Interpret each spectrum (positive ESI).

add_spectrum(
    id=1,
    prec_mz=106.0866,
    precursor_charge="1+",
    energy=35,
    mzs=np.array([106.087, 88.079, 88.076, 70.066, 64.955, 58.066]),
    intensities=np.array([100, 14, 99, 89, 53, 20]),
    assignment=["C4H12NO2+ (precursor)", "", "C4H10NO+ loss of H2O", "C4H8N+ loss of 2 H2O", "", "C3H8N+ loss of CH4O2"]
)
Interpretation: [M+H]+ of C4H11NO2: Diethanolamine, OCCNCCO. Likely class: Organonitrogen compounds. Confidence 0.96. RT = 1308 s.
Ranked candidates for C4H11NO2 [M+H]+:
- Diethanolamine, OCCNCCO: 0.96
- something else: 0.04

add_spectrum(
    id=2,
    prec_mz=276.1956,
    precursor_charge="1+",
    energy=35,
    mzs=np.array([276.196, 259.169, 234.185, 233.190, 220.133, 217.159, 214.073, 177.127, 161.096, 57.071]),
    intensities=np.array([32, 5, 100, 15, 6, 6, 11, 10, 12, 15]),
    assignment=["C17H26NO2+ (precursor)", "C17H23O2+ loss of NH3", "C15H24NO+ loss of C2H2O", "C16H25O+ loss of HNCO", "C13H18NO2+ loss of C4H8", "C15H21O+ loss of C2H5NO", "", "C12H17O+ loss of C5H9NO", "C11H13O+", "C4H9+"]
)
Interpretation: Composition C17H26NO2+; not identified further. Confidence 0.93. RT = 1309 s.
Ranked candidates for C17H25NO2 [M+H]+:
- CC(C)(C)c1cc(C2CC(=O)N2)cc(C(C)(C)C)c1O (in silico): 0.10
- 3-(3,5-ditert-butyl-2-hydroxyphenyl)prop-2-enamide, CC(C)(C)c1cc(C=CC(N)=O)c(O)c(C(C)(C)C)c1: 0.03
- something else: 0.87

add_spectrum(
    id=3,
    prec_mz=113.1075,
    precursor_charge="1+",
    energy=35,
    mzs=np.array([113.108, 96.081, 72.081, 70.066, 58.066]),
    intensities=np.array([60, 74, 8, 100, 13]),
    assignment=["C6H13N2+ (precursor)", "C6H10N+ loss of NH3", "C4H10N+ loss of C2H3N", "C4H8N+ loss of C2H5N", "C3H8N+ loss of C3H5N"]
)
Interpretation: Ion C6H13N2+, likely [M+H]+ of C6H12N2; structure open. Confidence 0.96. RT = 1309 s

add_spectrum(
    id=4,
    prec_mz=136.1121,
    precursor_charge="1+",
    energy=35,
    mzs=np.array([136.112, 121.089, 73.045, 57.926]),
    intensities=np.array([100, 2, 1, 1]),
    assignment=["C9H14N+ (precursor)", "C8H11N+•", "", ""]
)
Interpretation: Composition C9H14N+; not identified further. Confidence 1.00. RT = 1318 s

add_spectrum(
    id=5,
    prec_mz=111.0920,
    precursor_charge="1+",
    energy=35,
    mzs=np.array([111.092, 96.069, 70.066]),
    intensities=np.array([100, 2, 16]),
    assignment=["C6H11N2+ (precursor)", "", "C4H8N+ loss of C2H3N"]
)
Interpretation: Composition C6H11N2+; not identified further. Confidence 0.99. RT = 1318 s

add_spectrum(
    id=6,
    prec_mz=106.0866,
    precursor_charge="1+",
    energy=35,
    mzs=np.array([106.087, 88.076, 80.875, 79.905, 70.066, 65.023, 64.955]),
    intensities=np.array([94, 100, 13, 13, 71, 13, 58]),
    assignment=["C4H12NO2+ (precursor)", "C4H10NO+ loss of H2O", "", "", "C4H8N+ loss of 2 H2O", "", ""]
)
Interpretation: [M+H]+ of C4H11NO2: Diethanolamine, OCCNCCO. Likely class: Organonitrogen compounds. Confidence 0.95. RT = 1320 s.
Ranked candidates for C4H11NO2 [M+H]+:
- Diethanolamine, OCCNCCO: 0.95
- something else: 0.05

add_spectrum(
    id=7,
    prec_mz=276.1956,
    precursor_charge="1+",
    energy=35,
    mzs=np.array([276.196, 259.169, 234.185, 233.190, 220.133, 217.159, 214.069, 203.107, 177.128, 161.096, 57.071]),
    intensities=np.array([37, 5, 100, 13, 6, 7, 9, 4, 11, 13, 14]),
    assignment=["C17H26NO2+ (precursor)", "C17H23O2+ loss of NH3", "C15H24NO+ loss of C2H2O", "C16H25O+ loss of HNCO", "C13H18NO2+ loss of C4H8", "C15H21O+ loss of C2H5NO", "", "C13H15O2+ loss of C4H11N", "C12H17O+ loss of C5H9NO", "C11H13O+", "C4H9+"]
)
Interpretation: Composition C17H26NO2+; not identified further. Confidence 0.93. RT = 1320 s

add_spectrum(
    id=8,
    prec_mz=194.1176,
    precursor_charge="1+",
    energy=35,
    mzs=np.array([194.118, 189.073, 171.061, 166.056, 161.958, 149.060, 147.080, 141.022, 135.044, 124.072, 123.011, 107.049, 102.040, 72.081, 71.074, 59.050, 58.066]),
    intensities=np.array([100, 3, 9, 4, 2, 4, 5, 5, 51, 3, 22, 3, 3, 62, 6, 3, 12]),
    assignment=["C11H16NO2+ (precursor)", "", "", "", "", "C9H9O2+ loss of C2H7N", "C10H11O+ loss of CH5NO", "", "C8H7O2+ loss of C3H9N", "", "", "C7H7O+ loss of C4H9NO", "", "C4H10N+", "", "C3H7O+", "C3H8N+"]
)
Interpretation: Composition C11H16NO2+; not identified further. Confidence 0.98. RT = 1326 s

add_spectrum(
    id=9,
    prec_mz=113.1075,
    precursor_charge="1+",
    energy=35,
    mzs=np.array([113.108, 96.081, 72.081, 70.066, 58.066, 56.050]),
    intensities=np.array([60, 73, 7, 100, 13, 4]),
    assignment=["C6H13N2+ (precursor)", "C6H10N+ loss of NH3", "C4H10N+ loss of C2H3N", "C4H8N+ loss of C2H5N", "C3H8N+ loss of C3H5N", "C3H6N+ loss of C3H7N"]
)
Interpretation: Ion C6H13N2+, likely [M+H]+ of C6H12N2; structure open. Confidence 0.96. RT = 1331 s

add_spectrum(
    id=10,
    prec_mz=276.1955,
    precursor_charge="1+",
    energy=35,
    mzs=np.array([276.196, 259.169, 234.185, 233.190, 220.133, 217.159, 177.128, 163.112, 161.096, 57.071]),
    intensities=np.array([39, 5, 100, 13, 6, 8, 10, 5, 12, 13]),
    assignment=["C17H26NO2+ (precursor)", "C17H23O2+ loss of NH3", "C15H24NO+ loss of C2H2O", "C16H25O+ loss of HNCO", "C13H18NO2+ loss of C4H8", "C15H21O+ loss of C2H5NO", "C12H17O+ loss of C5H9NO", "C11H15O+", "C11H13O+", "C4H9+"]
)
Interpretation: Composition C17H26NO2+; not identified further. Confidence 0.93. RT = 1332 s

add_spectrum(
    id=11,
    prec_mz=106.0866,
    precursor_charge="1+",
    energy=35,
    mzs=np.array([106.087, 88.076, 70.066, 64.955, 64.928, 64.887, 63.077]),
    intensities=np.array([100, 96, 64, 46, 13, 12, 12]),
    assignment=["C4H12NO2+ (precursor)", "C4H10NO+ loss of H2O", "C4H8N+ loss of 2 H2O", "", "", "", ""]
)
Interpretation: [M+H]+ of C4H11NO2: Diethanolamine, OCCNCCO. Likely class: Organonitrogen compounds. Confidence 0.95. RT = 1342 s.
Ranked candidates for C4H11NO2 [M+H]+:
- Diethanolamine, OCCNCCO: 0.95
- something else: 0.05

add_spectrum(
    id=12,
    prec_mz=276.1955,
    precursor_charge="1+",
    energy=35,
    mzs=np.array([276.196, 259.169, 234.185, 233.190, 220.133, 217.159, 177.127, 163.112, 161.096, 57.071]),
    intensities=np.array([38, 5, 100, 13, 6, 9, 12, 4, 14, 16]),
    assignment=["C17H26NO2+ (precursor)", "C17H23O2+ loss of NH3", "C15H24NO+ loss of C2H2O", "C16H25O+ loss of HNCO", "C13H18NO2+ loss of C4H8", "C15H21O+ loss of C2H5NO", "C12H17O+ loss of C5H9NO", "C11H15O+", "C11H13O+", "C4H9+"]
)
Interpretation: Composition C17H26NO2+; not identified further. Confidence 0.93. RT = 1343 s.
Ranked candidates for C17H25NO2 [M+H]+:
- CC(C)(C)c1cc(C2CC(=O)N2)cc(C(C)(C)C)c1O (in silico): 0.10
- 3-(3,5-ditert-butyl-2-hydroxyphenyl)prop-2-enamide, CC(C)(C)c1cc(C=CC(N)=O)c(O)c(C(C)(C)C)c1: 0.03
- something else: 0.87

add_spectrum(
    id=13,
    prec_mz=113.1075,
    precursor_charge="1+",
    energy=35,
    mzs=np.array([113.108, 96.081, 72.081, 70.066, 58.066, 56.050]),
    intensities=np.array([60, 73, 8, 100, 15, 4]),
    assignment=["C6H13N2+ (precursor)", "C6H10N+ loss of NH3", "C4H10N+ loss of C2H3N", "C4H8N+ loss of C2H5N", "C3H8N+ loss of C3H5N", "C3H6N+ loss of C3H7N"]
)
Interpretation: Ion C6H13N2+, likely [M+H]+ of C6H12N2; structure open. Confidence 0.96. RT = 1351 s

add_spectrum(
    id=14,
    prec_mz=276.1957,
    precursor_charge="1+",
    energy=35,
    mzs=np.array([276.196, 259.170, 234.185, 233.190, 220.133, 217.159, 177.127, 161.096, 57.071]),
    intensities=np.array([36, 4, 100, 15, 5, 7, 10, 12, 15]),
    assignment=["C17H26NO2+ (precursor)", "C17H23O2+ loss of NH3", "C15H24NO+ loss of C2H2O", "C16H25O+ loss of HNCO", "C13H18NO2+ loss of C4H8", "C15H21O+ loss of C2H5NO", "C12H17O+ loss of C5H9NO", "C11H13O+", "C4H9+"]
)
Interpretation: Composition C17H26NO2+; not identified further. Confidence 0.93. RT = 1353 s

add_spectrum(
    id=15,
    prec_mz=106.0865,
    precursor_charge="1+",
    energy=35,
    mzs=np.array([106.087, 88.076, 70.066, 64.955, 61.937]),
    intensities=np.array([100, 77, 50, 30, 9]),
    assignment=["C4H12NO2+ (precursor)", "C4H10NO+ loss of H2O", "C4H8N+ loss of 2 H2O", "", ""]
)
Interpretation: [M+H]+ of C4H11NO2: Diethanolamine, OCCNCCO. Likely class: Organonitrogen compounds. Confidence 0.96. RT = 1354 s.
Ranked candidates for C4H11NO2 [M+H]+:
- Diethanolamine, OCCNCCO: 0.96
- something else: 0.04

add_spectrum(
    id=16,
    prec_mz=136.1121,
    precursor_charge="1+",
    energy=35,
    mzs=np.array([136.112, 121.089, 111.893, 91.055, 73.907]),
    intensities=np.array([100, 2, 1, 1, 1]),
    assignment=["C9H14N+ (precursor)", "C8H11N+•", "", "C7H7+ loss of C2H7N", ""]
)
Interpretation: Composition C9H14N+; not identified further. Confidence 0.97. RT = 1355 s

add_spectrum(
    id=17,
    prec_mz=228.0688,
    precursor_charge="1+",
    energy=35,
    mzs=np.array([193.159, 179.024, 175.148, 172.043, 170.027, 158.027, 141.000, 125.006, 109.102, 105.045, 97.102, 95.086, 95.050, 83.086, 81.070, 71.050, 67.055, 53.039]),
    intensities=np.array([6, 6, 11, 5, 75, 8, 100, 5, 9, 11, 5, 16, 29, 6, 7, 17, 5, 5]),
    assignment=["", "", "", "C7H10NO2S+ loss of C3H4O", "C7H8NO2S+ loss of C3H6O", "C6H8NO2S+ loss of C4H6O", "C6H5O2S+ loss of C4H9NO", "C6H5OS+", "C8H13+", "", "C7H13+", "C7H11+", "C6H7O+", "C6H11+", "C6H9+", "C4H7O+", "C5H7+", "C4H5+"]
)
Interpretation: Ion C10H14NO3S+, likely [M+H]+ of C10H13NO3S; structure open. Likely class: Benzene and substituted derivatives. Confidence 0.94. RT = 1359 s.
Ranked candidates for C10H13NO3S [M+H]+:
- N-(3-oxobutyl)benzenesulfonamide, CC(=O)CCNS(=O)(=O)c1ccccc1: 0.16
- something else: 0.84

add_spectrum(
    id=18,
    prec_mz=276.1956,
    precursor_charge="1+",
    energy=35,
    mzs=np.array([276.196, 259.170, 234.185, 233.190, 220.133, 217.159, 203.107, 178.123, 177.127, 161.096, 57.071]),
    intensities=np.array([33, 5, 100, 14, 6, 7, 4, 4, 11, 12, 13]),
    assignment=["C17H26NO2+ (precursor)", "C17H23O2+ loss of NH3", "C15H24NO+ loss of C2H2O", "C16H25O+ loss of HNCO", "C13H18NO2+ loss of C4H8", "C15H21O+ loss of C2H5NO", "C13H15O2+ loss of C4H11N", "C11H16NO+ loss of C6H10O", "C12H17O+ loss of C5H9NO", "C11H13O+", "C4H9+"]
)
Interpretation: Composition C17H26NO2+; not identified further. Confidence 0.93. RT = 1364 s

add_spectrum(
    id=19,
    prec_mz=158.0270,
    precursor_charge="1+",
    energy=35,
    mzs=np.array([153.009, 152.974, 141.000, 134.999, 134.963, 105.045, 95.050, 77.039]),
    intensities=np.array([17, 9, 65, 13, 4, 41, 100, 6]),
    assignment=["", "", "C6H5O2S+ loss of NH3", "", "", "", "C6H7O+ loss of HNOS", "C6H5+ loss of H3NO2S"]
)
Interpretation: Composition C6H8NO2S+; not identified further. Likely class: Benzene and substituted derivatives. Confidence 1.00. RT = 1366 s

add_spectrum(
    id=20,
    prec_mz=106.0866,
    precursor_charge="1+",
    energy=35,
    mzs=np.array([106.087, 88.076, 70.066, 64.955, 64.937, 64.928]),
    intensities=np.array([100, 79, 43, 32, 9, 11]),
    assignment=["C4H12NO2+ (precursor)", "C4H10NO+ loss of H2O", "C4H8N+ loss of 2 H2O", "", "", ""]
)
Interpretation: [M+H]+ of C4H11NO2: Diethanolamine, OCCNCCO. Likely class: Organonitrogen compounds. Confidence 0.96. RT = 1368 s.
Ranked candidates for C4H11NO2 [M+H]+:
- Diethanolamine, OCCNCCO: 0.96
- something else: 0.04

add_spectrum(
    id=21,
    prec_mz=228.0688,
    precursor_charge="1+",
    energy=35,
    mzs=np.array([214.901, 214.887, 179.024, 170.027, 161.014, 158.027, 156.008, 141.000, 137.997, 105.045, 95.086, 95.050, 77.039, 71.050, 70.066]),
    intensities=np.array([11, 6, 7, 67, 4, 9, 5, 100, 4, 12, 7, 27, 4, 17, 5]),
    assignment=["", "", "", "C7H8NO2S+ loss of C3H6O", "", "C6H8NO2S+ loss of C4H6O", "", "C6H5O2S+ loss of C4H9NO", "", "", "C7H11+", "C6H7O+", "C6H5+", "C4H7O+", "C4H8N+"]
)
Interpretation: Ion C10H14NO3S+, likely [M+H]+ of C10H13NO3S; structure open. Likely class: Benzene and substituted derivatives. Confidence 0.95. RT = 1370 s.
Ranked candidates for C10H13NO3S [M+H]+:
- N-(3-oxobutyl)benzenesulfonamide, CC(=O)CCNS(=O)(=O)c1ccccc1: 0.17
- something else: 0.83

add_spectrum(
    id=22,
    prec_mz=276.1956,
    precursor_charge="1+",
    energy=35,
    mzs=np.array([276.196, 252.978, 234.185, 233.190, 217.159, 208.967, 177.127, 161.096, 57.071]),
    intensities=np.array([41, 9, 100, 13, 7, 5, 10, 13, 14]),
    assignment=["C17H26NO2+ (precursor)", "", "C15H24NO+ loss of C2H2O", "C16H25O+ loss of HNCO", "C15H21O+ loss of C2H5NO", "", "C12H17O+ loss of C5H9NO", "C11H13O+", "C4H9+"]
)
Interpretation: Composition C17H26NO2+; not identified further. Confidence 0.93. RT = 1380 s.
Ranked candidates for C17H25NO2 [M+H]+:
- CC(C)(C)c1cc(C2CC(=O)N2)cc(C(C)(C)C)c1O (in silico): 0.10
- 3-(3,5-ditert-butyl-2-hydroxyphenyl)prop-2-enamide, CC(C)(C)c1cc(C=CC(N)=O)c(O)c(C(C)(C)C)c1: 0.03
- something else: 0.87

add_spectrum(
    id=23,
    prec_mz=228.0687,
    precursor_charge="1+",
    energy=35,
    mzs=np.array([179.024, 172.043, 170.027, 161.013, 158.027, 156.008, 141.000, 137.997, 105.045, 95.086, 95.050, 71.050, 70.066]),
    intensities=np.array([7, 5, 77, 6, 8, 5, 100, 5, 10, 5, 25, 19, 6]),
    assignment=["", "C7H10NO2S+ loss of C3H4O", "C7H8NO2S+ loss of C3H6O", "", "C6H8NO2S+ loss of C4H6O", "", "C6H5O2S+ loss of C4H9NO", "", "", "C7H11+", "C6H7O+", "C4H7O+", "C4H8N+"]
)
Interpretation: Ion C10H14NO3S+, likely [M+H]+ of C10H13NO3S; structure open. Likely class: Benzene and substituted derivatives. Confidence 0.97. RT = 1382 s.
Ranked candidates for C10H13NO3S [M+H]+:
- N-(3-oxobutyl)benzenesulfonamide, CC(=O)CCNS(=O)(=O)c1ccccc1: 0.17
- something else: 0.83

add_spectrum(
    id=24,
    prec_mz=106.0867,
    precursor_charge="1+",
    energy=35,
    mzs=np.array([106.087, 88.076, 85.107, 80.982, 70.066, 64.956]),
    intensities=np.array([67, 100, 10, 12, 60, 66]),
    assignment=["C4H12NO2+ (precursor)", "C4H10NO+ loss of H2O", "", "", "C4H8N+ loss of 2 H2O", ""]
)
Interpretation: [M+H]+ of C4H11NO2: Diethanolamine, OCCNCCO. Likely class: Organonitrogen compounds. Confidence 0.96. RT = 1389 s.
Ranked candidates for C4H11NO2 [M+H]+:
- Diethanolamine, OCCNCCO: 0.96
- something else: 0.04

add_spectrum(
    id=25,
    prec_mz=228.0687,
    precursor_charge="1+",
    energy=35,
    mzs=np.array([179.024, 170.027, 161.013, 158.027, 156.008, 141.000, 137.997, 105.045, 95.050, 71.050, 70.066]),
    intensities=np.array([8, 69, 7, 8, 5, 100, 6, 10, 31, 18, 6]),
    assignment=["", "C7H8NO2S+ loss of C3H6O", "", "C6H8NO2S+ loss of C4H6O", "", "C6H5O2S+ loss of C4H9NO", "", "", "C6H7O+", "C4H7O+", "C4H8N+"]
)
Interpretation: Ion C10H14NO3S+, likely [M+H]+ of C10H13NO3S; structure open. Likely class: Benzene and substituted derivatives. Confidence 0.97. RT = 1393 s.
Ranked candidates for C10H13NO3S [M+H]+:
- N-(3-oxobutyl)benzenesulfonamide, CC(=O)CCNS(=O)(=O)c1ccccc1: 0.17
- something else: 0.83

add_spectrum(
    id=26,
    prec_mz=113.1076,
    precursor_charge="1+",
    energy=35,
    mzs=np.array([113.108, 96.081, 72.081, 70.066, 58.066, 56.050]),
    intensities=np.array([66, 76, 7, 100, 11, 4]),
    assignment=["C6H13N2+ (precursor)", "C6H10N+ loss of NH3", "C4H10N+ loss of C2H3N", "C4H8N+ loss of C2H5N", "C3H8N+ loss of C3H5N", "C3H6N+ loss of C3H7N"]
)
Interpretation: Ion C6H13N2+, likely [M+H]+ of C6H12N2; structure open. Confidence 0.96. RT = 1400 s

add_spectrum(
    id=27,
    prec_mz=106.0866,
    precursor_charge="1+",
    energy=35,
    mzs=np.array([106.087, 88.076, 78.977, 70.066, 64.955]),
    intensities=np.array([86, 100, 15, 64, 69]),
    assignment=["C4H12NO2+ (precursor)", "C4H10NO+ loss of H2O", "", "C4H8N+ loss of 2 H2O", ""]
)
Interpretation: [M+H]+ of C4H11NO2: Diethanolamine, OCCNCCO. Likely class: Organonitrogen compounds. Confidence 0.96. RT = 1404 s.
Ranked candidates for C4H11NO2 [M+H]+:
- Diethanolamine, OCCNCCO: 0.96
- something else: 0.04

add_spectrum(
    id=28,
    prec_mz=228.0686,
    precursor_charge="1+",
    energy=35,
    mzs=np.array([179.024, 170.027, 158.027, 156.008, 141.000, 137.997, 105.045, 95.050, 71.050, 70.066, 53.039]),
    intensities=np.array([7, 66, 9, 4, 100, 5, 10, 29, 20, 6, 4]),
    assignment=["", "C7H8NO2S+ loss of C3H6O", "C6H8NO2S+ loss of C4H6O", "", "C6H5O2S+ loss of C4H9NO", "", "", "C6H7O+", "C4H7O+", "C4H8N+", "C4H5+"]
)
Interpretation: Ion C10H14NO3S+, likely [M+H]+ of C10H13NO3S; structure open. Likely class: Benzene and substituted derivatives. Confidence 0.97. RT = 1405 s.
Ranked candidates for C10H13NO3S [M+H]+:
- N-(3-oxobutyl)benzenesulfonamide, CC(=O)CCNS(=O)(=O)c1ccccc1: 0.17
- something else: 0.83

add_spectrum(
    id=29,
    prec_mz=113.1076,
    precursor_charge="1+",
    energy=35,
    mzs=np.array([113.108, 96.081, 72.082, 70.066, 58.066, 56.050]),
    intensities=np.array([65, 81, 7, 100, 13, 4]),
    assignment=["C6H13N2+ (precursor)", "C6H10N+ loss of NH3", "C4H10N+ loss of C2H3N", "C4H8N+ loss of C2H5N", "C3H8N+ loss of C3H5N", "C3H6N+ loss of C3H7N"]
)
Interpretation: Ion C6H13N2+, likely [M+H]+ of C6H12N2; structure open. Confidence 0.96. RT = 1415 s

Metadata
Instrument: Q Exactive
Preparation in this study: Particulate cells on PVDF filters extracted by mechanical and chemical disruption; ZIC-pHILIC column, polarity switching, Q Exactive HF-X Orbitrap, DDA, 60,000 resolution, m/z 60-900.
Method: HILIC positive mode DDA
Material: standard mix of compounds in water
Run type: standard
Run details: sample source: Standards; chromatography: HILIC; SeQuant ZIC- pHILIC (150 x 2.1mm,5um)
Title: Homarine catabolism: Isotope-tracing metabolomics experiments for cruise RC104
